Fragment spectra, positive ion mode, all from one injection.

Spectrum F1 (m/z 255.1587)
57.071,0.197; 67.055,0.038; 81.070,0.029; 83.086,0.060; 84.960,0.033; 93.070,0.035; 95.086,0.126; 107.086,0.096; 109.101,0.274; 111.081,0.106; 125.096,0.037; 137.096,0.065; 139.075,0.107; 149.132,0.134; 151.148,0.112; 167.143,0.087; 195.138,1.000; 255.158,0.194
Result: The ion is C14H23O4+. RT = 4.9 min.
Assigned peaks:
- 255.158 C14H23O4+ (precursor)
- 195.138 C12H19O2+ (loss of C2H4O2)
- 167.143 C11H19O+ (loss of C3H4O3)
- 151.148 C11H19+
- 149.132 C11H17+
- 139.075 C8H11O2+
- 137.096 C9H13O+
- 111.081 C7H11O+
- 109.101 C8H13+
- 107.086 C8H11+
- 95.086 C7H11+
- 83.086 C6H11+
- 57.071 C4H9+

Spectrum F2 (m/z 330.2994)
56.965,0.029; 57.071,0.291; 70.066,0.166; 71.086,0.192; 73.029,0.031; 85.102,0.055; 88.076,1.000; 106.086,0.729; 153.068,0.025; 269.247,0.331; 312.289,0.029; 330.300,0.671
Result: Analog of Lauryl diethanolamide (CCCCCCCCCCCC(=O)N(CCO)CCO); mass difference +42.0470, +C3H6. That gives C19H39NO3 ([M+H]+). Suggests C3H6 more (longer chain). The formula is firmer than the structure. RT = 6.7 min.
Assigned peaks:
- 330.300 C19H40NO3+ (precursor)
- 312.289 C19H38NO2+ (loss of H2O)
- 269.247 C17H33O2+ (loss of C2H7NO)
- 106.086 C4H12NO2+
- 88.076 C4H10NO+
- 85.102 C6H13+
- 73.029 C3H5O2+
- 71.086 C5H11+
- 70.066 C4H8N+
- 57.071 C4H9+

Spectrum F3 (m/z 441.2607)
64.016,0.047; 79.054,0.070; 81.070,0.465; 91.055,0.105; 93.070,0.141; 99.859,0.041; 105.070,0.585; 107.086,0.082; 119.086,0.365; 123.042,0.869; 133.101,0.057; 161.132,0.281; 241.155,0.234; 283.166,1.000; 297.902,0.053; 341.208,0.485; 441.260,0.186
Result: C25H38NaO5+; most likely C25H38O5 as [M+Na]+. No structure assigned. Likely class: Prenol lipids. RT = 7.3 min.
Candidates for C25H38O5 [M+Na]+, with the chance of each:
- 16% CC=C(C)C(=O)OC1C=C(C)CCC=C(C)CC(OC(=O)C(C)=CC)C1C(C)(C)O
- 8% C=C(C)C1CC2(C)C(C)CC(OC(=O)C(C)=CC)CC2C(OC(=O)C(C)=CC)C1O
- 76% none of these
Assigned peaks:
- 441.260 C25H38NaO5+ (precursor)
- 341.208 C20H30NaO3+
- 283.166 C17H24NaO2+
- 161.132 C12H17+
- 133.101 C10H13+
- 123.042 C5H8NaO2+
- 119.086 C9H11+
- 107.086 C8H11+
- 105.070 C8H9+
- 93.070 C7H9+
- 91.055 C7H7+
- 81.070 C6H9+
- 79.054 C6H7+

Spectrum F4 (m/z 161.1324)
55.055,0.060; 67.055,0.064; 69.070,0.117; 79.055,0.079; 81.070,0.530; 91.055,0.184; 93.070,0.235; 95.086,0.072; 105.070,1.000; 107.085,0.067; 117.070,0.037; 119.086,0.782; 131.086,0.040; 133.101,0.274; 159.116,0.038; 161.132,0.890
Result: The ion is C12H17+. RT = 7.4 min.
Assigned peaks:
- 161.132 C12H17+ (precursor)
- 133.101 C10H13+ (loss of C2H4)
- 131.086 C10H11+ (loss of C2H6)
- 119.086 C9H11+ (loss of C3H6)
- 107.085 C8H11+ (loss of C4H6)
- 105.070 C8H9+ (loss of C4H8)
- 95.086 C7H11+ (loss of C5H6)
- 93.070 C7H9+ (loss of C5H8)
- 91.055 C7H7+ (loss of C5H10)
- 81.070 C6H9+ (loss of C6H8)
- 79.055 C6H7+ (loss of C6H10)
- 69.070 C5H9+ (loss of C7H8)
- 67.055 C5H7+ (loss of C7H10)
- 55.055 C4H7+

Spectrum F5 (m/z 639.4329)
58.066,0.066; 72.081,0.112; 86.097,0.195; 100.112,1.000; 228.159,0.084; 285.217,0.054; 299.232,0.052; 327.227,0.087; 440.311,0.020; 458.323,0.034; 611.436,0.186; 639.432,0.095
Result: C33H59N4O8+; most likely C33H58N4O8 as [M+H]+. No structure assigned. Likely class: Peptidomimetics. RT = 7.6 min.
Candidates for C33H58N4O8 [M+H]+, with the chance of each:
- 30% Sporidesmolide-I, CC(C)CC1N=C(O)C(C(C)C)N=C(O)C(C(C)C)OC(=O)C(CC(C)C)N(C)C(=O)C(C(C)C)N=C(O)C(C(C)C)OC1=O
- 15% CC(C)CC1NC(=O)C(C(C)C)NC(=O)CC(C)COC(=O)C(CC(C)C)N(C)C(=O)C(C(C)C)NC(=O)C(C(C)C)OC1=O
- 55% none of these
Assigned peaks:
- 639.432 C33H59N4O8+ (precursor)
- 611.436 C32H59N4O7+ (loss of CO)
- 327.227 C17H31N2O4+
- 299.232 C16H31N2O3+
- 285.217 C15H29N2O3+
- 228.159 C12H22NO3+
- 100.112 C6H14N+
- 86.097 C5H12N+
- 72.081 C4H10N+
- 58.066 C3H8N+

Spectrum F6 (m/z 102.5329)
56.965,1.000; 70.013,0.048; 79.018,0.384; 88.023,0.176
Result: No confident match or formula. RT = 7.7 min

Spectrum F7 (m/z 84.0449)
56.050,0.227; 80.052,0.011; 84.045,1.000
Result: The ion is C4H6NO+. RT = 7.7 min.
Assigned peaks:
- 84.045 C4H6NO+ (precursor)
- 56.050 C3H6N+ (loss of CO)

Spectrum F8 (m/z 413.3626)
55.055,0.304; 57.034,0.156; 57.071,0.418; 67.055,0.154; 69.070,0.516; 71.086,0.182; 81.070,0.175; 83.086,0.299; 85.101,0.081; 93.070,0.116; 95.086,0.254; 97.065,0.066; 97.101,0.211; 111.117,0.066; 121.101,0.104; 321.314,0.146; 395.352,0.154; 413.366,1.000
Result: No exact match. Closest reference: MG 18:1 ([M+H]+ 357.2999), shifted by +56.0626 (+C4H8). Likely C25H48O4, observed as [M+H]+. Reads as C4H8 more (longer chain). The formula is firmer than the structure. RT = 7.9 min.
Assigned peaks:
- 413.366 C25H49O4+ (precursor)
- 395.352 C25H47O3+ (loss of H2O)
- 321.314 C22H41O+ (loss of C3H8O3)
- 121.101 C9H13+
- 111.117 C8H15+
- 97.101 C7H13+
- 97.065 C6H9O+
- 95.086 C7H11+
- 93.070 C7H9+
- 85.101 C6H13+
- 83.086 C6H11+
- 81.070 C6H9+
- 71.086 C5H11+
- 69.070 C5H9+
- 67.055 C5H7+
- 57.071 C4H9+
- 57.034 C3H5O+
- 55.055 C4H7+

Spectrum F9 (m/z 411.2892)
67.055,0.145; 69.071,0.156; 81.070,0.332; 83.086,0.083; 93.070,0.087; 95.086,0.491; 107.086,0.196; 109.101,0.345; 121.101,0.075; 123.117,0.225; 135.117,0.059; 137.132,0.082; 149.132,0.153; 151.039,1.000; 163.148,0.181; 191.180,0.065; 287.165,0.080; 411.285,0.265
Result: C27H39O3+; most likely C27H38O3 as [M+H]+. No structure assigned. Likely class: Prenol lipids. RT = 9.0 min.
Assigned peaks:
- 411.285 C27H39O3+ (precursor)
- 287.165 C18H23O3+
- 191.180 C14H23+
- 163.148 C12H19+
- 151.039 C8H7O3+
- 149.132 C11H17+
- 137.132 C10H17+
- 135.117 C10H15+
- 123.117 C9H15+
- 121.101 C9H13+
- 109.101 C8H13+
- 107.086 C8H11+
- 95.086 C7H11+
- 93.070 C7H9+
- 83.086 C6H11+
- 81.070 C6H9+
- 69.071 C5H9+
- 67.055 C5H7+

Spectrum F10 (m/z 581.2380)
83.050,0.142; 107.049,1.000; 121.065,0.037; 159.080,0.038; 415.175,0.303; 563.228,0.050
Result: Best ion formula, uncertain: C32H37O10+. RT = 9.5 min.
Assigned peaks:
- 563.228 C32H35O9+ (loss of H2O)
- 415.175 C23H27O7+
- 107.049 C7H7O+
- 83.050 C5H7O+

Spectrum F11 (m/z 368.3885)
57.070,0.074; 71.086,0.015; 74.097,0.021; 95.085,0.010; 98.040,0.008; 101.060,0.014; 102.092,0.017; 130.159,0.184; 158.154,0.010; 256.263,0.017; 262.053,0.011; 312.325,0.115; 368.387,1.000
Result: C24H50NO+; most likely C24H49NO as [M+H]+. No structure assigned. Likely class: Fatty Acyls. RT = 10.1 min.
Candidates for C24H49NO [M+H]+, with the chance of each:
- 50% N,N-dibutylhexadecanamide, CCCCCCCCCCCCCCCC(=O)N(CCCC)CCCC
- 50% none of these
Assigned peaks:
- 368.387 C24H50NO+ (precursor)
- 312.325 C20H42NO+ (loss of C4H8)
- 256.263 C16H34NO+
- 158.154 C9H20NO+
- 130.159 C8H20N+
- 102.092 C5H12NO+
- 95.085 C7H11+
- 74.097 C4H12N+
- 71.086 C5H11+
- 57.070 C4H9+

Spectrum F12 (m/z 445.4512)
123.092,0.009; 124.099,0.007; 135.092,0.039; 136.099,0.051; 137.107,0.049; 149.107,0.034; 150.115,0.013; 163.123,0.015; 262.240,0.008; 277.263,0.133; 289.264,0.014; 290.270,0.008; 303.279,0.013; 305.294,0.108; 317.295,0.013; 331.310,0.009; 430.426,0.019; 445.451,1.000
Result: The ion is C30H57N2+. RT = 11.7 min.
Assigned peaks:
- 445.451 C30H57N2+ (precursor)
- 331.310 C22H39N2+
- 317.295 C21H37N2+
- 305.294 C20H37N2+
- 303.279 C20H35N2+
- 289.264 C19H33N2+
- 277.263 C18H33N2+
- 163.123 C10H15N2+
- 149.107 C9H13N2+
- 137.107 C8H13N2+
- 136.099 C8H12N2+•
- 135.092 C8H11N2+
- 123.092 C7H11N2+

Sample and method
Mass spectrometer: Q Exactive Plus
Setting: city: Byron
State: IL
Extract: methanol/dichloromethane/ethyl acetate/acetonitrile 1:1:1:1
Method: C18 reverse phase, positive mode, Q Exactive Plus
Material: backyard soil
Study: Universtiy of Oklahoma USA soils 2019
Keywords: soil, citizen science
